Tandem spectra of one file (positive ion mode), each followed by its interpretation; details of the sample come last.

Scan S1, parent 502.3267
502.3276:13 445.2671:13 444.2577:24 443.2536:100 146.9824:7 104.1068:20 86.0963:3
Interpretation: C24H50NO6P, [M+Na]+: LPC O-16:1 or an isomer (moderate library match). RT = 7.2 min.
Annotated peaks: 86.0963 C5H12N+; 104.1068 C5H14NO+; 443.2536 C21H41NaO6P+ (C3H9N lost); 445.2671 C21H43NaO6P+ (C3H7N lost); 502.3276 C24H50NNaO6P+ precursor

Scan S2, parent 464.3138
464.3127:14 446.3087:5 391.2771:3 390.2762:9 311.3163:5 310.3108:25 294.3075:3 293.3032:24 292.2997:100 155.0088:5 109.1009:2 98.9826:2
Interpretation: Ion C23H47NO6P+, likely [M+H]+ of C23H46NO6P; structure open. (p = 0.99). RT = 7.3 min.
Annotated peaks: 292.2997 C20H38N+; 310.3108 C20H40NO+; 390.2762 C20H41NO4P+ (C3H6O2 lost); 464.3127 C23H47NO6P+ precursor
Ranked candidates for C23H46NO6P [M+H]+: CCCCCC=CCC=CCCCCCCCCNCCOP(=O)(O)OCC(O)CO (in silico), p=0.14; something else, p=0.86

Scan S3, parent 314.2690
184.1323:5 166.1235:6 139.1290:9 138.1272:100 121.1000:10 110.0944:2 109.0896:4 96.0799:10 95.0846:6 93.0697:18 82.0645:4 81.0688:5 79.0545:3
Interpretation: Ion C18H36NO3+, likely [M+H]+ of C18H35NO3; structure open. (p = 0.98). RT = 7.4 min.
Annotated peaks: 81.0688 C6H9+; 82.0645 C5H8N+; 93.0697 C7H9+; 95.0846 C7H11+; 96.0799 C6H10N+; 121.1000 C9H13+; 138.1272 C9H16N+; 184.1323 C10H18NO2+
Ranked candidates for C18H35NO3 [M+H]+: 10-(octylamino)-10-oxodecanoic acid, CCCCCCCCNC(=O)CCCCCCCCC(=O)O, p=0.18; something else, p=0.82

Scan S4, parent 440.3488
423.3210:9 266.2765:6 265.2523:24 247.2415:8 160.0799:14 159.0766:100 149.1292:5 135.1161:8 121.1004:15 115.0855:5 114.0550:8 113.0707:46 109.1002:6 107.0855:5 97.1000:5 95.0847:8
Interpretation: FA 18:1 amide of citrulline, C24H45N3O4, [M+H]+ (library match). RT = 7.5 min.
Annotated peaks: 95.0847 C7H11+; 97.1000 C7H13+; 107.0855 C8H11+; 109.1002 C8H13+; 113.0707 C5H9N2O+; 114.0550 C5H8NO2+; 115.0855 C5H11N2O+; 121.1004 C9H13+; 135.1161 C10H15+; 159.0766 C6H11N2O3+; 247.2415 C18H31+; 265.2523 C18H33O+; 423.3210 C24H43N2O4+ (NH3 lost)

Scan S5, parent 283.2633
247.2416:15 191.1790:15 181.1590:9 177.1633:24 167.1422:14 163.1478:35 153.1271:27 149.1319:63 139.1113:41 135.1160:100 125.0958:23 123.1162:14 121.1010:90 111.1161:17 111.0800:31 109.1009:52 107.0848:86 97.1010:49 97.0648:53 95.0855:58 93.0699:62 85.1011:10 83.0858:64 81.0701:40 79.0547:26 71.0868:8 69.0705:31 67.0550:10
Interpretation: Ion formula C18H35O2+; adduct and structure open. (p = 1.00). RT = 7.7 min.
Annotated peaks: 67.0550 C5H7+; 69.0705 C5H9+; 79.0547 C6H7+; 81.0701 C6H9+; 83.0858 C6H11+; 85.1011 C6H13+; 93.0699 C7H9+; 95.0855 C7H11+; 97.0648 C6H9O+; 97.1010 C7H13+; 107.0848 C8H11+; 109.1009 C8H13+; 111.0800 C7H11O+; 111.1161 C8H15+; 121.1010 C9H13+; 123.1162 C9H15+; 125.0958 C8H13O+; 135.1160 C10H15+; 139.1113 C9H15O+; 149.1319 C11H17+; 153.1271 C10H17O+; 167.1422 C11H19O+; 181.1590 C12H21O+; 247.2416 C18H31+ (2 H2O lost)

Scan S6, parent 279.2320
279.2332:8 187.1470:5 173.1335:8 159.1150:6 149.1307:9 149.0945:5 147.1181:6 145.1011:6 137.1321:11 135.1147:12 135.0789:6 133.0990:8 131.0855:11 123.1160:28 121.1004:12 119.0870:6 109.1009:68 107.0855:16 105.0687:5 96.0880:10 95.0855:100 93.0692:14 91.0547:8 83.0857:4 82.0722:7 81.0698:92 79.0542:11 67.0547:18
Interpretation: Ion formula C18H31O2+; adduct and structure open. Likely class: Fatty Acyls. (p = 1.00). RT = 8.1 min.
Annotated peaks: 67.0547 C5H7+; 79.0542 C6H7+; 81.0698 C6H9+; 83.0857 C6H11+; 91.0547 C7H7+; 93.0692 C7H9+; 95.0855 C7H11+; 105.0687 C8H9+; 107.0855 C8H11+; 109.1009 C8H13+; 121.1004 C9H13+; 123.1160 C9H15+; 131.0855 C10H11+; 137.1321 C10H17+; 145.1011 C11H13+; 279.2332 C18H31O2+ precursor

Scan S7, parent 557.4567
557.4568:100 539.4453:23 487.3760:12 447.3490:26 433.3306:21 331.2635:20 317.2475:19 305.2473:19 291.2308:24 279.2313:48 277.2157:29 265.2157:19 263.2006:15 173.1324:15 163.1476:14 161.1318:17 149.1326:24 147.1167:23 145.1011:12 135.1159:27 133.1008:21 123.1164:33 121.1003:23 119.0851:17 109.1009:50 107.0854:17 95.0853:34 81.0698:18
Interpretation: Ion formula probably C36H61O4+. (p = 0.86). RT = 8.2 min.
Annotated peaks: 81.0698 C6H9+; 95.0853 C7H11+; 107.0854 C8H11+; 109.1009 C8H13+; 119.0851 C9H11+; 121.1003 C9H13+; 123.1164 C9H15+; 133.1008 C10H13+; 135.1159 C10H15+; 145.1011 C11H13+; 147.1167 C11H15+; 149.1326 C11H17+; 161.1318 C12H17+; 163.1476 C12H19+; 173.1324 C13H17+; 263.2006 C17H27O2+; 265.2157 C17H29O2+; 277.2157 C18H29O2+; 279.2313 C18H31O2+; 291.2308 C19H31O2+; 305.2473 C20H33O2+; 317.2475 C21H33O2+; 331.2635 C22H35O2+; 433.3306 C27H45O4+; 487.3760 C31H51O4+ (C5H10 lost); 539.4453 C36H59O3+ (H2O lost); 557.4568 C36H61O4+ precursor

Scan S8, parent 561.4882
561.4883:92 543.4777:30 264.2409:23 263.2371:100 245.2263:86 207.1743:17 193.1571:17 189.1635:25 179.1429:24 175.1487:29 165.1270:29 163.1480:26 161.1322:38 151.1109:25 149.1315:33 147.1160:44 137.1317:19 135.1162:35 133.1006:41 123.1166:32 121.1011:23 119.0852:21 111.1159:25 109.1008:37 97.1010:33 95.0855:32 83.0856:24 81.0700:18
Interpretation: Ion formula C36H65O4+; adduct and structure open. Likely class: Fatty Acyls. (p = 1.00). RT = 8.5 min.
Annotated peaks: 81.0700 C6H9+; 83.0856 C6H11+; 95.0855 C7H11+; 97.1010 C7H13+; 109.1008 C8H13+; 111.1159 C8H15+; 119.0852 C9H11+; 121.1011 C9H13+; 123.1166 C9H15+; 133.1006 C10H13+; 135.1162 C10H15+; 137.1317 C10H17+; 147.1160 C11H15+; 149.1315 C11H17+; 151.1109 C10H15O+; 161.1322 C12H17+; 163.1480 C12H19+; 165.1270 C11H17O+; 175.1487 C13H19+; 179.1429 C12H19O+; 189.1635 C14H21+; 207.1743 C14H23O+; 245.2263 C18H29+; 263.2371 C18H31O+; 543.4777 C36H63O3+ (H2O lost); 561.4883 C36H65O4+ precursor

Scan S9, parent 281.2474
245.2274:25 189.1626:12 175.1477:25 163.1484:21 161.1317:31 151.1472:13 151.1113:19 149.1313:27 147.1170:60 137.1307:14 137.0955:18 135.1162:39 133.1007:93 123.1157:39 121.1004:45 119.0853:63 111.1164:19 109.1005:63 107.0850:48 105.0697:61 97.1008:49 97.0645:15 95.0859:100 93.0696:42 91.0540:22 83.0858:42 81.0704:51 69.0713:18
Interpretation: Ion formula C18H33O2+; adduct and structure open. Likely class: Fatty Acyls. (p = 1.00). RT = 8.6 min.
Annotated peaks: 81.0704 C6H9+; 83.0858 C6H11+; 91.0540 C7H7+; 93.0696 C7H9+; 95.0859 C7H11+; 97.0645 C6H9O+; 97.1008 C7H13+; 105.0697 C8H9+; 107.0850 C8H11+; 109.1005 C8H13+; 111.1164 C8H15+; 119.0853 C9H11+; 121.1004 C9H13+; 123.1157 C9H15+; 133.1007 C10H13+; 135.1162 C10H15+; 137.0955 C9H13O+; 147.1170 C11H15+; 149.1313 C11H17+; 151.1113 C10H15O+; 151.1472 C11H19+; 163.1484 C12H19+

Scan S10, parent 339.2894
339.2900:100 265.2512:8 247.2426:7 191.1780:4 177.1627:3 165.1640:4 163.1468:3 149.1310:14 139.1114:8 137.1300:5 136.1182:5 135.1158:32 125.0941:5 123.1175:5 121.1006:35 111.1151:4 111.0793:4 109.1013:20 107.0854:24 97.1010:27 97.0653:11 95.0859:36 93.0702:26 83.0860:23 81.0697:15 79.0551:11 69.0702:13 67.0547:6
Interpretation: Ion formula C21H39O3+; adduct and structure open. (p = 1.00). RT = 8.6 min.
Annotated peaks: 67.0547 C5H7+; 69.0702 C5H9+; 81.0697 C6H9+; 83.0860 C6H11+; 93.0702 C7H9+; 95.0859 C7H11+; 97.0653 C6H9O+; 97.1010 C7H13+; 107.0854 C8H11+; 109.1013 C8H13+; 111.0793 C7H11O+; 121.1006 C9H13+; 123.1175 C9H15+; 135.1158 C10H15+; 139.1114 C9H15O+; 163.1468 C12H19+; 165.1640 C12H21+; 177.1627 C13H21+; 191.1780 C14H23+; 265.2512 C18H33O+ (C3H6O2 lost); 339.2900 C21H39O3+ precursor

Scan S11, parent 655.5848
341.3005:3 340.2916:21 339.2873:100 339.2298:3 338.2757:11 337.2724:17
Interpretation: Ion formula C38H80NaO6+; adduct and structure open. (p = 0.91). RT = 8.8 min

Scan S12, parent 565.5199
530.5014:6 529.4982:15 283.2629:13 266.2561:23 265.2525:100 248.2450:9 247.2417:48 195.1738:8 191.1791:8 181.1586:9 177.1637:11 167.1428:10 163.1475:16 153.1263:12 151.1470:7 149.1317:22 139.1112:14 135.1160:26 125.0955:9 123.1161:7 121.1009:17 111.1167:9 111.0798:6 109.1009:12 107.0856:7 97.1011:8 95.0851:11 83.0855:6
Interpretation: Ion formula C36H69O4+; adduct and structure open. (p = 1.00). RT = 9.0 min.
Annotated peaks: 83.0855 C6H11+; 95.0851 C7H11+; 97.1011 C7H13+; 107.0856 C8H11+; 109.1009 C8H13+; 111.0798 C7H11O+; 111.1167 C8H15+; 121.1009 C9H13+; 123.1161 C9H15+; 125.0955 C8H13O+; 135.1160 C10H15+; 139.1112 C9H15O+; 149.1317 C11H17+; 151.1470 C11H19+; 153.1263 C10H17O+; 163.1475 C12H19+; 167.1428 C11H19O+; 177.1637 C13H21+; 181.1586 C12H21O+; 191.1791 C14H23+; 195.1738 C13H23O+; 247.2417 C18H31+; 265.2525 C18H33O+; 283.2629 C18H35O2+; 529.4982 C36H65O2+ (2 H2O lost)

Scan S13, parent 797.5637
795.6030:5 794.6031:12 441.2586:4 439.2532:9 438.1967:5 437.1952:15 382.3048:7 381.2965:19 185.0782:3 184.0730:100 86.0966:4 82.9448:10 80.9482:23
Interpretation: No confident match or formula. RT = 9.1 min

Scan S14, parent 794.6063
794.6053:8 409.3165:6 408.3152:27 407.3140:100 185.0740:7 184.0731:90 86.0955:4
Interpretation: ether phosphatidylcholine; PC O-38:5; C46H84NO7P; [M+H]+. RT = 9.2 min.
Annotated peaks: 86.0955 C5H12N+; 184.0731 C5H15NO4P+; 407.3140 C25H43O4+; 794.6053 C46H85NO7P+ precursor

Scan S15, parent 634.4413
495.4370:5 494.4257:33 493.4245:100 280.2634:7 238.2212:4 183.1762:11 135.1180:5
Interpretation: Level 3: PE 28:1 | C33H64NO8P | [M+H]+. Only the total of carbons and double bonds is known. RT = 9.5 min.
Annotated peaks: 280.2634 C18H34NO+; 493.4245 C31H57O4+

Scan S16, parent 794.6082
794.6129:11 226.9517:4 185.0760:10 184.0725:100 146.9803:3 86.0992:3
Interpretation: Ion C46H85NO7P+, likely [M+H]+ of C46H84NO7P; structure open. (p = 0.95). RT = 9.8 min.
Annotated peaks: 184.0725 C5H15NO4P+; 794.6129 C46H85NO7P+ precursor

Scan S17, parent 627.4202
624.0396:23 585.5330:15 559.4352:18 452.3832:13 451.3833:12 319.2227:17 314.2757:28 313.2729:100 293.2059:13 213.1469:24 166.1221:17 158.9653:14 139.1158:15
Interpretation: Unknown. RT = 11.0 min

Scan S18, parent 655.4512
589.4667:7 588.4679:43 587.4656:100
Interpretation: Unassigned. RT = 11.4 min

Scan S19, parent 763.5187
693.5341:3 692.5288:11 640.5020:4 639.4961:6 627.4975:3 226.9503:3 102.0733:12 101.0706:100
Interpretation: Unassigned. RT = 11.7 min

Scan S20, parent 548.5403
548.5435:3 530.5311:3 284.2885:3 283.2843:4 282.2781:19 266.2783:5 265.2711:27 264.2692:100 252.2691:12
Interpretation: ceramide; Cer 18:1;O2/18:0; C36H71NO3; [M+H-H2O]+. RT = 12.0 min.
Annotated peaks: 282.2781 C18H36NO+; 548.5435 C36H70NO2+ precursor

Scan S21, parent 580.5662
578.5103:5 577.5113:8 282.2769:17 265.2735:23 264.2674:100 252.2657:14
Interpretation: Fragments are those of a ceramide. Mass fits Cer 18:1;O2/19:0, C37H73NO3, as [M+H]+. RT = 12.5 min.
Annotated peaks: 264.2674 C18H34N+

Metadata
Source given for the study: food metagenome
Mass spectrometer: maXis
Strain: Kroger brand
Method: C18 RP-UHPLC, positive ESI, maXis Impact
Material: ground meat
Extract: ethanol-water (19:1)
Study: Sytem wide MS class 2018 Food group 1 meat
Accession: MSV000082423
